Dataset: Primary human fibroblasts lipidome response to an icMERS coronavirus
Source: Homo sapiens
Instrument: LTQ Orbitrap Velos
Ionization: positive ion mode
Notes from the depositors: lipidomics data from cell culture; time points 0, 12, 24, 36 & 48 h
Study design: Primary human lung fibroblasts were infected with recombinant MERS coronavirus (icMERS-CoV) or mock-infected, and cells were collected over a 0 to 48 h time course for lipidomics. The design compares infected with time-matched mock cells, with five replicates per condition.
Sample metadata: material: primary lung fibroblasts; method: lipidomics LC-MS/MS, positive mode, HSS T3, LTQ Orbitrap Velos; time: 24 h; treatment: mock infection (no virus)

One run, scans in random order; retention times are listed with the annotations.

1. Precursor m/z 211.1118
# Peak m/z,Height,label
91.0540,1.00,C7H7+
211.1122,0.40,C15H15O+ (precursor)
123.0804,0.23,C8H11O+ loss of C7H4
165.1639,0.23,
141.0911,0.19,
109.1011,0.19,
95.0853,0.17,C7H11+
123.1168,0.10,
105.0698,0.09,C8H9+
127.0753,0.09,
97.1010,0.08,
193.1013,0.06,C15H13+ loss of H2O
137.0962,0.05,
193.1589,0.03,
155.1069,0.03,
113.0595,0.02,
109.0646,0.02,
111.1167,0.02,
133.0649,0.02,
99.0801,0.02,
ID: Ion formula C15H15O+; adduct and structure open. Likely class: Linear 1,3-diarylpropanoids. tR 10.7 min.

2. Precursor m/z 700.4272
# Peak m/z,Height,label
121.0647,1.00,C8H9O+
105.0697,0.82,C8H9+
133.0859,0.75,C6H13O3+
269.1534,0.32,C18H21O2+
147.0805,0.22,C10H11O+
177.1120,0.17,C8H17O4+
165.0912,0.15,C10H13O2+
131.0854,0.15,C10H11+
223.1117,0.14,C16H15O+
225.1274,0.14,C16H17O+
149.0961,0.13,C10H13O+
119.0489,0.05,C8H7O+
131.0706,0.05,C6H11O3+
251.1414,0.05,
193.1226,0.05,C12H17O2+
191.1065,0.03,
209.1169,0.03,
103.0541,0.03,
129.0694,0.03,
175.0975,0.02,
91.0534,0.02,
145.0650,0.02,
ID: C36H62NO12+; most likely C36H58O12 as [M+NH4]+. No structure assigned. tR 8.7 min.

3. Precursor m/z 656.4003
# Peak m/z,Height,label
121.0647,1.00,C8H9O+
105.0697,0.95,C8H9+
133.0858,0.36,C6H13O3+
147.0804,0.20,C10H11O+
149.0961,0.11,C10H13O+
165.0911,0.10,C10H13O2+
131.0856,0.10,C10H11+
269.1530,0.10,C18H21O2+
225.1276,0.09,C16H17O+
223.1107,0.05,C16H15O+
103.0541,0.04,
119.0493,0.04,
177.1111,0.04,
91.0537,0.04,
93.0696,0.02,
239.0717,0.02,
251.1430,0.02,
233.8357,0.02,
ID: C34H58NO11+; most likely C34H54O11 as [M+NH4]+. No structure assigned. tR 8.7 min.
Chance of each structure for C34H54O11 [M+NH4]+: CC(c1ccccc1)c1ccc(OCCOCCOCCOCCOCCOCCOCCOCCOCCOCCO)cc1 (in silico) (0.08) | CC(c1ccccc1)c1ccccc1OCCOCCOCCOCCOCCOCCOCCOCCOCCOCCO (in silico) (0.03) | other (0.89)

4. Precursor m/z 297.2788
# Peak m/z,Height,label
247.2422,1.00,C18H31+ loss of CH6O2
265.2524,0.60,C18H33O+ loss of CH4O
135.1169,0.41,C10H15+
149.1326,0.38,C11H17+
97.1009,0.32,C7H13+
95.0853,0.26,C7H11+
163.1481,0.26,C12H19+
121.1011,0.23,C9H13+
177.1640,0.21,
109.1011,0.21,C8H13+
111.1166,0.20,C8H15+
123.1169,0.16,C9H15+
125.0961,0.16,C8H13O+
191.1792,0.15,
297.2767,0.13,C19H37O2+ (precursor)
139.1118,0.13,C9H15O+
153.1275,0.12,C10H17O+
107.0854,0.11,C8H11+
167.1433,0.10,C11H19O+
97.0646,0.10,C6H9O+
181.1588,0.10,C12H21O+
137.1327,0.09,C10H17+
ID: Ion formula C19H37O2+; adduct and structure open. Likely class: Fatty Acyls. tR 23.9 min.

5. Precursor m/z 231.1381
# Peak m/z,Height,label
231.1381,1.00,C15H19O2+ (precursor)
175.1118,0.38,C12H15O+ loss of C3H4O
135.0804,0.17,C9H11O+ loss of C6H8O
189.1276,0.14,C13H17O+ loss of C2H2O
161.0962,0.13,C11H13O+ loss of C4H6O
203.1433,0.12,C14H19O+ loss of CO
147.0805,0.11,C10H11O+ loss of C5H8O
109.0282,0.09,C6H5O2+
149.0962,0.08,C10H13O+ loss of C5H6O
109.1010,0.07,C8H13+
203.1069,0.04,C13H15O2+ loss of C2H4
133.0648,0.04,C9H9O+ loss of C6H10O
149.0597,0.03,C9H9O2+ loss of C6H10
107.0490,0.02,C7H7O+
175.0765,0.02,
109.0647,0.02,C7H9O+
203.0705,0.01,
213.1263,0.01,
189.0915,0.01,
185.1325,0.01,
159.0800,0.01,
173.0956,0.01,
ID: Ion formula C15H19O2+; adduct and structure open. tR 9.5 min.

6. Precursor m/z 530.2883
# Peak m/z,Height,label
103.0388,1.00,C4H7O3+
389.2672,0.59,C24H37O4+
157.0496,0.28,C7H9O4+
203.1795,0.26,C15H23+
119.0855,0.18,C9H11+
269.2263,0.14,C20H29+
133.1011,0.14,C10H13+
330.2791,0.14,C22H36NO+
121.1012,0.09,C9H13+
95.0852,0.09,C7H11+
91.0539,0.09,C7H7+
105.0698,0.09,C8H9+
157.1012,0.09,C12H13+
107.0854,0.08,C8H11+
225.1122,0.08,C12H17O4+
117.0694,0.07,C9H9+
131.0854,0.07,C10H11+
147.1168,0.06,C11H15+
93.0696,0.06,C7H9+
171.1168,0.06,C13H15+
175.1477,0.05,C13H19+
145.1010,0.05,C11H13+
ID: C26H45NO8P+; most likely C26H44NO8P as [M+H]+. No structure assigned. Likely class: Glycerophospholipids. tR 17.8 min.
Chance of each structure for C26H44NO8P [M+H]+: CCCCCC=CCC=CCC=CCC=CCCCC(=O)OCC(COP(=O)(O)OCCN)OC=O (in silico) (0.07) | CCCCCC=CCC=CCC=CCC=CCCCC(=O)OC(COC=O)COP(=O)(O)OCCN (in silico) (0.06) | other (0.87)

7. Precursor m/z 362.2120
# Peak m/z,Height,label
232.0759,1.00,C16H10NO+
250.0865,0.97,C16H12NO2+
195.1368,0.06,
306.8829,0.05,
114.8681,0.04,
149.0604,0.04,C9H9O2+
131.8634,0.04,
ID: Octocrylene, CCCCC(CC)COC(=O)C(C#N)=C(c1ccccc1)c1ccccc1 or a close isomer (C24H27NO2, [M+H]+). tR 20.8 min.
Chance of each structure for C24H27NO2 [M+H]+: Octocrylene, CCCCC(CC)COC(=O)C(C#N)=C(c1ccccc1)c1ccccc1 (0.40) | octyl 2-cyano-3,3-diphenylprop-2-enoate, CCCCCCCCOC(=O)C(C#N)=C(c1ccccc1)c1ccccc1 (0.06) | octan-2-yl 2-cyano-3,3-diphenylprop-2-enoate, CCCCCCC(C)OC(=O)C(C#N)=C(c1ccccc1)c1ccccc1 (0.03) | other (0.51)

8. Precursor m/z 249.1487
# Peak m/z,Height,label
249.1486,1.00,C15H21O3+ (precursor)
231.1381,0.49,C15H19O2+ loss of H2O
193.1226,0.45,C12H17O2+ loss of C3H4O
135.0805,0.41,C9H11O+
175.1118,0.36,C12H15O+ loss of C3H6O2
231.1745,0.26,
151.0755,0.24,C9H11O2+ loss of C6H10O
149.0598,0.22,C9H9O2+
189.1276,0.19,C13H17O+ loss of C2H4O2
179.0703,0.19,C10H11O3+ loss of C5H10
127.0754,0.17,C7H11O2+
149.0961,0.15,C10H13O+
163.1119,0.12,C11H15O+ loss of C4H6O2
109.1010,0.11,C8H13+
179.1066,0.09,C11H15O2+ loss of C4H6O
217.1227,0.09,C14H17O2+ loss of CH4O
203.1433,0.08,C14H19O+ loss of CH2O2
191.1071,0.08,C12H15O2+ loss of C3H6O
177.1275,0.07,C12H17O+ loss of C3H4O2
147.0807,0.07,C10H11O+
161.0962,0.07,C11H13O+ loss of C4H8O2
165.0913,0.07,C10H13O2+ loss of C5H8O
ID: Ion formula C15H21O3+; adduct and structure open. tR 9.0 min.

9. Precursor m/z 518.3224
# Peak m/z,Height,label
459.2486,1.00,C21H41NaO7P+ loss of C3H9N
104.1069,0.48,C5H14NO+
146.9819,0.23,C2H5NaO4P+
313.2740,0.21,C19H37O3+
415.2227,0.03,C19H37NaO6P+
ID: LPC 16:0, C24H50NO7P, [M+Na]+ (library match). The spectrum gives chain length, not branching or attachment site. tR 20.0 min.

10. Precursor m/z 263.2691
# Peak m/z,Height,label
132.1384,1.00,C7H18NO+
222.9767,0.02,
ID: Ion formula C14H35N2O2+; adduct and structure open. tR 33.1 min.

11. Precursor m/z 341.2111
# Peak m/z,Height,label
219.1380,1.00,C14H19O2+
149.0597,0.38,C9H9O2+
135.0803,0.24,C9H11O+
341.2135,0.14,C22H29O3+ (precursor)
163.1118,0.12,C11H15O+
151.0753,0.10,C9H11O2+
177.0906,0.09,C11H13O2+
149.0962,0.07,C10H13O+
201.1272,0.07,C14H17O+
197.1145,0.06,
191.1427,0.06,C13H19O+
128.9534,0.05,
163.0748,0.04,C10H11O2+
323.2015,0.03,
175.1122,0.03,
161.0957,0.03,
ID: Ion formula C22H29O3+; adduct and structure open. tR 18.5 min.

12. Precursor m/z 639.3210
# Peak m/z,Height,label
369.1822,1.00,
611.3254,0.80,C34H40FN8O2+ loss of CO
639.3210,0.45,C35H40FN8O3+ (precursor)
583.2590,0.27,C31H32FN8O3+ loss of C4H8
433.1540,0.26,
181.0261,0.19,
555.2644,0.14,
377.0912,0.14,
313.1201,0.09,
527.1968,0.09,C27H24FN8O3+
197.0726,0.07,C9H10FN2O2+
179.0622,0.06,C9H8FN2O+
243.1505,0.06,C12H20FN2O2+
621.3066,0.06,C35H38FN8O2+ loss of H2O
331.1292,0.06,C18H15N6O+
283.1100,0.06,C14H12FN6+
184.0733,0.05,
235.1264,0.05,
387.1929,0.05,
117.0098,0.04,C3H2FN2O2+
133.1009,0.04,C10H13+
253.1353,0.04,C13H18FN2O2+
ID: Formula only (level 4): C35H39FN8O3, [M+H]+. tR 21.0 min.

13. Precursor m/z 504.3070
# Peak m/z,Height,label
461.2644,1.00,C21H43NaO7P+ loss of C2H5N
443.2533,0.13,C21H41NaO6P+ loss of C2H7NO
504.3051,0.11,C23H48NNaO7P+ (precursor)
341.3052,0.06,C21H41O3+
391.3369,0.05,
140.1436,0.05,
364.3270,0.03,
390.3366,0.02,
145.9981,0.02,C2H6NNaO3P+
141.1470,0.02,
ID: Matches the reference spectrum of LPE 18:0: C23H48NO7P, ion [M+Na]+. Branching and the place of the chain on the backbone are not determined. Class: lysophosphatidylethanolamine. tR 25.0 min.

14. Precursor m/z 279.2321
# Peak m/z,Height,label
279.2316,1.00,C18H31O2+ (precursor)
137.0961,0.12,C9H13O+
261.2216,0.11,C18H29O+ loss of H2O
193.1588,0.05,C13H21O+ loss of C5H10O
149.0235,0.04,
223.1231,0.04,
219.1747,0.04,C15H23O+ loss of C3H8O
109.1011,0.04,C8H13+
139.1120,0.04,C9H15O+
151.1118,0.03,C10H15O+
243.2107,0.03,C18H27+ loss of 2 H2O
123.1168,0.03,C9H15+
149.1323,0.03,C11H17+
177.1276,0.03,C12H17O+
121.1011,0.03,C9H13+
149.0597,0.02,
203.1795,0.02,C15H23+ loss of C3H8O2
191.1431,0.02,C13H19O+ loss of C5H12O
221.1904,0.02,C15H25O+ loss of C3H6O
222.1203,0.02,
95.0852,0.02,C7H11+
151.1480,0.02,C11H19+
ID: Ion formula C18H31O2+; adduct and structure open. tR 10.8 min.

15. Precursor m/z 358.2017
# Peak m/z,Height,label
191.1068,1.00,C12H15O2+
161.0963,0.22,C11H13O+
135.0805,0.13,C9H11O+
302.1860,0.05,
281.1537,0.03,C19H21O2+ loss of C2H7NO2
ID: Neutral formula C21H24O4 ([M+NH4]+); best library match Bisphenol A diglycidyl ether, SMILES CC(C)(c1ccc(OCC2CO2)cc1)c1ccc(OCC2CO2)cc1. tR 9.2 min.

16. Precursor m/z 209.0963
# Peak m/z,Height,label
209.0963,1.00,C15H13O+ (precursor)
131.0492,0.25,C9H7O+ loss of C6H6
105.0334,0.04,C7H5O+
191.0856,0.02,C15H11+ loss of H2O
103.0540,0.02,C8H7+
181.1013,0.02,C14H13+ loss of CO
153.0910,0.01,
163.1476,0.01,
167.1066,0.01,
191.1431,0.01,
123.1170,0.01,
ID: C15H13O+; most likely C15H12O as [M+H]+. No structure assigned. Likely class: Linear 1,3-diarylpropanoids. tR 9.5 min.
Chance of each structure for C15H12O [M+H]+: Chalcone, O=C(C=Cc1ccccc1)c1ccccc1 (0.49) | other (0.51)

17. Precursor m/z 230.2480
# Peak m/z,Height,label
212.2367,1.00,C14H30N+ loss of H2O
213.1527,0.21,
188.1418,0.19,
149.1758,0.10,
134.0068,0.06,
171.1213,0.06,
153.1448,0.05,
204.9711,0.04,
58.0374,0.04,
128.9788,0.03,
142.1837,0.02,
ID: Ion formula C14H32NO+; adduct and structure open. tR 18.2 min.
Chance of each structure for C14H31NO [M+H]+: 14-aminotetradecan-1-ol, NCCCCCCCCCCCCCCO (0.20) | 12-(dimethylamino)dodecan-6-ol, CCCCCC(O)CCCCCCN(C)C (0.13) | other (0.67)

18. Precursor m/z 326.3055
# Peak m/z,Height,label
298.2746,1.00,C18H36NO2+ loss of C2H4
308.2935,0.42,C20H38NO+ loss of H2O
267.2515,0.32,
251.0568,0.07,
309.3027,0.05,
290.2219,0.03,
ID: Ion formula C20H40NO2+; adduct and structure open. tR 24.5 min.
